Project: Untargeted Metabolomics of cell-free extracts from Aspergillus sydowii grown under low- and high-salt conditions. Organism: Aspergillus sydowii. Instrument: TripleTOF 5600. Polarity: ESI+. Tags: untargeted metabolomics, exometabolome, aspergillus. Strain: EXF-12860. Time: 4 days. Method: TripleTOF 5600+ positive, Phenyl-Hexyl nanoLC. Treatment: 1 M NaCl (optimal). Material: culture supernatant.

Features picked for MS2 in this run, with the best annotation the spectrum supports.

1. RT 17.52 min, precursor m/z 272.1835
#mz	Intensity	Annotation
149.134	1.0
167.141	1.0
193.159	1.4
195.137	45.5	C12H19O2+ (loss of C2H7NO2)
237.146	1.6
254.248	48.6
255.159	100.0	C14H23O4+ (loss of NH3)
272.185	3.3	precursor
Interpretation: Ion C14H26NO4+, likely [M+NH4]+ of C14H22O4; structure open.

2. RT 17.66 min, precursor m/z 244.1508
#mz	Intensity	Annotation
57.072	2.2
85.066	5.6	C5H9O+ (loss of C7H13NO3)
86.098	20.2	C5H12N+ (loss of C7H10O4)
132.102	16.6	C6H14NO2+ (loss of C6H8O2)
170.153	4.1	C10H20NO+ (loss of C2H2O3)
198.149	100.0	C11H20NO2+ (loss of CH2O2)
216.165	1.5
226.146	3.7
244.155	11.7	precursor
Interpretation: Composition C12H22NO4+; not identified further. Likely class: Carboxylic acids and derivatives.

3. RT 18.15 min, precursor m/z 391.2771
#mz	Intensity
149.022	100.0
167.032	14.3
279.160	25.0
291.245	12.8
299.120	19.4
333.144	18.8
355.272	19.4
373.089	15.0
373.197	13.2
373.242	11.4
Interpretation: No annotation.

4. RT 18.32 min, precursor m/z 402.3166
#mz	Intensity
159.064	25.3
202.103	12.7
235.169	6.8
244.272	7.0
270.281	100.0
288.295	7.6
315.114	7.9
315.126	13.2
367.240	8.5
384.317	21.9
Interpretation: No confident match or formula.

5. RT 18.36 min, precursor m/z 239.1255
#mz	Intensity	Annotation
57.072	7.9
123.043	7.5	C7H7O2+ (loss of C6H12O2)
137.058	16.2	C8H9O2+ (loss of C5H10O2)
165.055	100.0	C9H9O3+ (loss of C4H10O)
183.065	47.6	C9H11O4+ (loss of C4H8)
185.133	7.5
221.119	14.8	C13H17O3+ (loss of H2O)
221.155	25.8
222.181	10.8
239.128	6.9	precursor
Interpretation: Ion C13H19O4+, likely [M+H]+ of C13H18O4; structure open.

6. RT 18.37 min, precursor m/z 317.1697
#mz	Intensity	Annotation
213.168	5.3
253.198	11.1
259.063	6.7
271.206	17.4
281.218	5.6
298.211	5.4
299.162	100.0	C17H24NaO3+ (loss of H2O)
299.204	14.3
299.227	9.0
317.168	29.3
Interpretation: Ion C17H26NaO4+, likely [M+Na]+ of C17H26O4; structure open. This ion alone may not settle the call.

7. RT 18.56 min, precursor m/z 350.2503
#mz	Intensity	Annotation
113.062	10.8
117.091	5.2	C6H13O2+
141.091	100.0	C8H13O2+
199.134	12.4
257.175	9.5	C14H25O4+ (loss of C3H11NO2)
276.046	10.8
309.042	9.9
322.232	5.1
332.242	7.2	C17H34NO5+ (loss of H2O)
333.224	64.5	C17H33O6+ (loss of NH3)
Interpretation: Ion C17H36NO6+, likely [M+NH4]+ of C17H32O6; structure open.

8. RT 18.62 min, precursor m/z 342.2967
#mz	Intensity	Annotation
224.233	4.4
238.253	11.2	C16H32N+ (loss of C4H8O3)
255.131	2.3
256.212	1.3
270.242	22.2	C16H32NO2+ (loss of C4H8O)
284.258	100.0	C17H34NO2+ (loss of C3H6O)
296.169	1.0
301.136	1.4
307.262	2.1
324.236	3.3
Interpretation: Ion C20H40NO3+, likely [M+H]+ of C20H39NO3; structure open.
